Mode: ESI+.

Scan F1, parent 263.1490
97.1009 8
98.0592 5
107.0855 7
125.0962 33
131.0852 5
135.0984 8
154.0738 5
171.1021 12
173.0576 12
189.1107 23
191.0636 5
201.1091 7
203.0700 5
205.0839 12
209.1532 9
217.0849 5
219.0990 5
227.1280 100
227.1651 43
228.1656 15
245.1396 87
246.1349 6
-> Main product ions: 245.1396 C12H21O5+, 227.1280 C12H19O4+. Ion C12H23O6+, likely [M+H]+ of C12H22O6; structure open. Class: Hydroxy acids and derivatives. tR 3.0 min.

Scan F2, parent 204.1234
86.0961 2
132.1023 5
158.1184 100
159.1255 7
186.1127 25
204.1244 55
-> Fragments: 186.1127 C9H16NO3+, 158.1184 C8H16NO2+, 132.1023 C6H14NO2+. Composition C9H18NO4+; not identified further. Class: Carboxylic acids and derivatives. tR 2.6 min.

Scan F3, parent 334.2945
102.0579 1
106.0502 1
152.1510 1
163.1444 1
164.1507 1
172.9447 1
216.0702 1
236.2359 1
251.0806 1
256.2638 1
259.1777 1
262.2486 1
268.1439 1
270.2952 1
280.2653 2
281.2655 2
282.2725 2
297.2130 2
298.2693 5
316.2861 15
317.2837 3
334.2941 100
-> Fragments: 316.2861 C18H38NO3+, 280.2653 C18H34NO+, 236.2359 C16H30N+, 106.0502 C3H8NO3+. Composition C18H40NO4+; not identified further. tR 5.0 min.

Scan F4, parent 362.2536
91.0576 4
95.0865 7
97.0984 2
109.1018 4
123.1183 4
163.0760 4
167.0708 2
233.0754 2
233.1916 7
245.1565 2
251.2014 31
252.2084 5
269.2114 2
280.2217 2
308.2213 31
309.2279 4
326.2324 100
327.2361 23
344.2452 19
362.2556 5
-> Peaks explained: 326.2324 C18H32NO4+, 308.2213 C18H30NO3+. Ion C18H36NO6+, likely [M+H]+ of C18H35NO6; structure open. Class: Carboxylic acids and derivatives. tR 3.3 min.
Candidates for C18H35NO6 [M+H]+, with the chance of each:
O=C(O)CNC(=O)CCCCCCCC(O)C(O)CCCCCCO (in silico) 0.17
not listed 0.83

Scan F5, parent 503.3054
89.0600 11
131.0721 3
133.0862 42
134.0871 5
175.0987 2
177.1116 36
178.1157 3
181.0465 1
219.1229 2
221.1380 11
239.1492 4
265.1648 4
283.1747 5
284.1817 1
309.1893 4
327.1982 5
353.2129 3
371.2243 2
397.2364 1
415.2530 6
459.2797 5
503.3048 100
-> Peaks explained: 177.1116 C8H17O4+, 133.0862 C6H13O3+, 89.0600 C4H9O2+. C22H46O12, [M+H]+: undecaethylene glycol or an isomer (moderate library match). OCCOCCOCCOCCOCCOCCOCCOCCOCCOCCOCCO. Compound class: Organic oxygen compounds / Organooxygen compounds. tR 2.8 min.

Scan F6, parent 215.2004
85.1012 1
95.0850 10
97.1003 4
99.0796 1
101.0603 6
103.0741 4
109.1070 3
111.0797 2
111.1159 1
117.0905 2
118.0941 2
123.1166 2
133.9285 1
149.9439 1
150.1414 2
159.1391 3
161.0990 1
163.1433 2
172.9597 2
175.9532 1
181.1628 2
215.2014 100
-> Assigned ions: 117.0905 C6H13O2+, 111.0797 C7H11O+, 103.0741 C5H11O2+, 101.0603 C5H9O2+, 97.1003 C7H13+, 95.0850 C7H11+. Composition C13H27O2+; not identified further. tR 6.6 min.
Candidates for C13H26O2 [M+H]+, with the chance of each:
Methyl laurate, CCCCCCCCCCCC(=O)OC 0.21
Undecyl acetate, CCCCCCCCCCCOC(C)=O 0.11
methyl 5,9-dimethyldecanoate, COC(=O)CCCC(C)CCCC(C)C 0.05
not listed 0.63

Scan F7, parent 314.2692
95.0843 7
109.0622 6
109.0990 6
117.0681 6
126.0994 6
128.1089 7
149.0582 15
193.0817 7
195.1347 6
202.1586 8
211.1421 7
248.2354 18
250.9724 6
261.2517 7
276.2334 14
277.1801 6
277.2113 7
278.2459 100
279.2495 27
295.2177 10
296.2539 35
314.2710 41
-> Main product ions: 278.2459 C18H32NO+, 248.2354 C17H30N+. Composition C18H36NO3+; not identified further. tR 4.5 min.

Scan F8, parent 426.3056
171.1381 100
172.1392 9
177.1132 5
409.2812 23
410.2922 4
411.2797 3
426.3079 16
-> Fragment formulas: 409.2812 C20H41O8+, 177.1132 C8H17O4+, 171.1381 C10H19O2+. Ion C20H44NO8+, likely [M+NH4]+ of C20H40O8; structure open. Class: Fatty Acyls. tR 4.9 min.
Candidates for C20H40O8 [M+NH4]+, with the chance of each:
CCCCCCCC(=O)OCCOCCOCCOCCOCCOCCO 0.32
CCCCC(CC)C(=O)OCCOCCOCCOCCOCCOCCO 0.26
not listed 0.42

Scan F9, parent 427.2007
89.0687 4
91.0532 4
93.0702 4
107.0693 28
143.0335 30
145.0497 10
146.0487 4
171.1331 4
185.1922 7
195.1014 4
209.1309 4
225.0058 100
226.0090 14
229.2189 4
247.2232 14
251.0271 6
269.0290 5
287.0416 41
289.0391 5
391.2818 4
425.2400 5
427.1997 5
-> Main product ions: 287.0416 C8H15O9S+, 225.0058 C6H9O7S+. Ion C18H35O9S+, likely [M+H]+ of C18H34O9S; structure open. Class: Fatty Acyls. tR 5.2 min.
Candidates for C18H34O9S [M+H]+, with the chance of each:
CCCCCCCCCCOCCOCCOC(=O)CC(C(=O)O)S(=O)(=O)O (in silico) 0.09
CCCCCCCCCCOCCOCCOC(=O)C(CC(=O)O)S(=O)(=O)O (in silico) 0.09
not listed 0.82

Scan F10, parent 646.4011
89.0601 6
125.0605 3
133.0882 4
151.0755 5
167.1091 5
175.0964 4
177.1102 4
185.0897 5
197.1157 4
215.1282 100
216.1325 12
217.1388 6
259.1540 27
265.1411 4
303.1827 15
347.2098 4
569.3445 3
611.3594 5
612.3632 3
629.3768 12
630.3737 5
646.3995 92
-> Main product ions: 259.1540 C13H23O5+, 215.1282 C11H19O4+. Ion C29H60NO14+, likely [M+NH4]+ of C29H56O14; structure open. tR 3.9 min.
Candidates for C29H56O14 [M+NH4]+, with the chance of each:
O=C(O)CCCCCCCC(=O)OCCOCCOCCOCCOCCOCCOCCOCCOCCOCCO (in silico) 0.18
not listed 0.82

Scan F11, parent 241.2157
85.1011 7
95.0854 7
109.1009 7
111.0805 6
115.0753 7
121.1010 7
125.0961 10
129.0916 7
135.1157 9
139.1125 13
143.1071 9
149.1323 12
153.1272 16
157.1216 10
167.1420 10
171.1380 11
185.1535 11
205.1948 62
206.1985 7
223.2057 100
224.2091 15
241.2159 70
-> Main product ions: 223.2057 C15H27O+, 205.1948 C15H25+, 153.1272 C10H17O+, 139.1125 C9H15O+. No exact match. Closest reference: delta-Tridecalactone, CCCCCCCCC1CCCC(=O)O1 ([M+H]+ 213.1849), shifted by +28.0313 (+C2H4). Likely C15H28O2, observed as [M+H]+. The scaffold is a hypothesis. tR 6.9 min.

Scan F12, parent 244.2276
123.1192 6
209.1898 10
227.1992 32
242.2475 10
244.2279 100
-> Assigned ions: 227.1992 C14H27O2+, 209.1898 C14H25O+. Composition C14H30NO2+; not identified further. tR 5.4 min.

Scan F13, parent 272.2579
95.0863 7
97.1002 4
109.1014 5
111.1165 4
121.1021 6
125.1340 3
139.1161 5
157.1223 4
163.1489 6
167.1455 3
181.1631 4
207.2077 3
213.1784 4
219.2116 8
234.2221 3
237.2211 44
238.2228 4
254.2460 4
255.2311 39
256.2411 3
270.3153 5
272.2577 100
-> Fragment formulas: 255.2311 C16H31O2+, 237.2211 C16H29O+. Ion C16H34NO2+, likely [M+NH4]+ of C16H30O2; structure open. tR 6.1 min.

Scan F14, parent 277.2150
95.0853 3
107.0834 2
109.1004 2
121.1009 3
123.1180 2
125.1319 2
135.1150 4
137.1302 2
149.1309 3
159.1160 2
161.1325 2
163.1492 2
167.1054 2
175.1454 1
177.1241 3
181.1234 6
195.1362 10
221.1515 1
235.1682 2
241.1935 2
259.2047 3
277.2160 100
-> Composition C18H29O2+; not identified further. tR 5.9 min.

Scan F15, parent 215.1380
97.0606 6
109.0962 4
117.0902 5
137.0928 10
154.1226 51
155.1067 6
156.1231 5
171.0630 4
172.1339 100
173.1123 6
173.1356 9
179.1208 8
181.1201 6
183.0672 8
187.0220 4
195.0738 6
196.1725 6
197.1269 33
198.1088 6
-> Peaks explained: 197.1269 C10H17N2O2+, 172.1339 C9H18NO2+, 154.1226 C9H16NO+. Ion C10H19N2O3+, likely [M+H]+ of C10H18N2O3; structure open. tR 2.6 min.
Candidates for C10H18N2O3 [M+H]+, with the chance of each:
Dethiobiotin, CC1NC(=O)NC1CCCCCC(=O)O 0.38
2-[1-[(carbamoylamino)methyl]cyclohexyl]acetic acid, NC(=O)NCC1(CC(=O)O)CCCCC1 0.16
not listed 0.46

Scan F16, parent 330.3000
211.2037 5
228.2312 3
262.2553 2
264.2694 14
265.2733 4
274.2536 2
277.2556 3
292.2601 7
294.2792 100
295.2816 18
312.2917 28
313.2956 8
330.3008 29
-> Peaks explained: 312.2917 C19H38NO2+, 294.2792 C19H36NO+, 264.2694 C18H34N+, 211.2037 C14H27O+. Ion C19H40NO3+, likely [M+H]+ of C19H39NO3; structure open. tR 5.2 min.

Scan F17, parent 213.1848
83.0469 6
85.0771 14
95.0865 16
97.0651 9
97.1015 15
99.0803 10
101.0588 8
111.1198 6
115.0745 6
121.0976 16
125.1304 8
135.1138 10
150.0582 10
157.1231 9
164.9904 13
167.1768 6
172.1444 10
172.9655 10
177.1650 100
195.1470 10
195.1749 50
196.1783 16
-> Fragment formulas: 195.1749 C13H23O+, 177.1650 C13H21+, 95.0865 C7H11+. Ion C13H25O2+, likely [M+H]+ of C13H24O2; structure open. Class: Lactones. tR 6.2 min.
Candidates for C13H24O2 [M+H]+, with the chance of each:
5-nonyloxolan-2-one, CCCCCCCCCC1CCC(=O)O1 0.04
delta-Tridecalactone, CCCCCCCCC1CCCC(=O)O1 0.04
8-hexyloxocan-2-one, CCCCCCC1CCCCCC(=O)O1 0.03
not listed 0.89

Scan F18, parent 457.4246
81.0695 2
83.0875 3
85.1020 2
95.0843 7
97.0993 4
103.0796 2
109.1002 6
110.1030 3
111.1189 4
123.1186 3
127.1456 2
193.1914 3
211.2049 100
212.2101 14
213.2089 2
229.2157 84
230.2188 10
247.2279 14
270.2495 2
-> Fragment formulas: 247.2279 C14H31O3+, 229.2157 C14H29O2+, 211.2049 C14H27O+, 109.1002 C8H13+, 95.0843 C7H11+. Composition C28H57O4+; not identified further. tR 7.0 min.

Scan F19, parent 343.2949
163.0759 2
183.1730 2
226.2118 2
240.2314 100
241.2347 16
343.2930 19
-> Composition C19H39N2O3+; not identified further. Class: Carboxylic acids and derivatives. tR 4.7 min.

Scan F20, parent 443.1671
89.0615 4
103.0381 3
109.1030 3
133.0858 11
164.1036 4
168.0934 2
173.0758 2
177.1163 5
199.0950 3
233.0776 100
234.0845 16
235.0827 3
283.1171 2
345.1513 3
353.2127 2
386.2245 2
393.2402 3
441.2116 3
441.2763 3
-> Fragments: 233.0776 C11H14NaO4+, 133.0858 C6H13O3+. Composition C22H28NaO8+; not identified further. tR 3.3 min.

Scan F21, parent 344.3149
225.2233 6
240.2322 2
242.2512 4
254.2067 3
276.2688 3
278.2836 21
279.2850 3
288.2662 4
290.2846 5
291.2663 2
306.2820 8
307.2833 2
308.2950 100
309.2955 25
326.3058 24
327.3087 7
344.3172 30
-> Peaks explained: 326.3058 C20H40NO2+, 308.2950 C20H38NO+, 290.2846 C20H36N+, 278.2836 C19H36N+. Ion C20H42NO3+, likely [M+H]+ of C20H41NO3; structure open. tR 5.5 min.

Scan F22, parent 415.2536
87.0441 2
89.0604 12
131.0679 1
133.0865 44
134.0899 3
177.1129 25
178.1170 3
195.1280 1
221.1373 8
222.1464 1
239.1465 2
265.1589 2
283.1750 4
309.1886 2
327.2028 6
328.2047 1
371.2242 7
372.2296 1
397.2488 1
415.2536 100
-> Fragments: 221.1373 C10H21O5+, 177.1129 C8H17O4+, 133.0865 C6H13O3+, 89.0604 C4H9O2+. Composition C18H39O10+; not identified further. Class: Organooxygen compounds. May be an in-source fragment. tR 2.6 min.

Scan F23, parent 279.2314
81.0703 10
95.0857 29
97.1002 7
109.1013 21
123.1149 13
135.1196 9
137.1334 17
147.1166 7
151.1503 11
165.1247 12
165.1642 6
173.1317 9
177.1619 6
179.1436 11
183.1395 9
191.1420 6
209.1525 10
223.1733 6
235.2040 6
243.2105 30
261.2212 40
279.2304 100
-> Peaks explained: 261.2212 C18H29O+, 243.2105 C18H27+, 179.1436 C12H19O+, 137.1334 C10H17+, 109.1013 C8H13+, 95.0857 C7H11+. Composition C18H31O2+; not identified further. Class: Fatty Acyls. tR 7.1 min.

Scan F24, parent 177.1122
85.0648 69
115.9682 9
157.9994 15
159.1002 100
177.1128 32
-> Main product ions: 159.1002 C8H15O3+, 85.0648 C5H9O+. Composition C8H17O4+; not identified further. May be an in-source fragment. tR 2.5 min.

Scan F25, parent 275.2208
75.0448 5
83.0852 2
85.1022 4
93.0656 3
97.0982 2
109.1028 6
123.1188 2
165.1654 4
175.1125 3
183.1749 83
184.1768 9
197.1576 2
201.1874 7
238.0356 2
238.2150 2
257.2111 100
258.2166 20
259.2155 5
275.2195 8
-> Fragments: 257.2111 C15H29O3+, 183.1749 C12H23O+, 75.0448 C3H7O2+. [M+H]+ of MG 12:0, C15H30O4. tR 5.8 min.

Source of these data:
Organism or sample type: Homo sapiens
MS platform: maXis
Preparation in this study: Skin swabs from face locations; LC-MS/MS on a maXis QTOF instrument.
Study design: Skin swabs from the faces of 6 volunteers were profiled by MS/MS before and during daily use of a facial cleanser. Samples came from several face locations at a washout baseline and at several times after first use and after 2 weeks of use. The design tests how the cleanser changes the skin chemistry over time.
Sample: time: day 14, 88 hours after use; treatment: Colgate facial cleanser; material: facial skin swab
Project: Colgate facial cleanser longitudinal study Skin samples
Tags: Facial cleanser, skin, temporal
MassIVE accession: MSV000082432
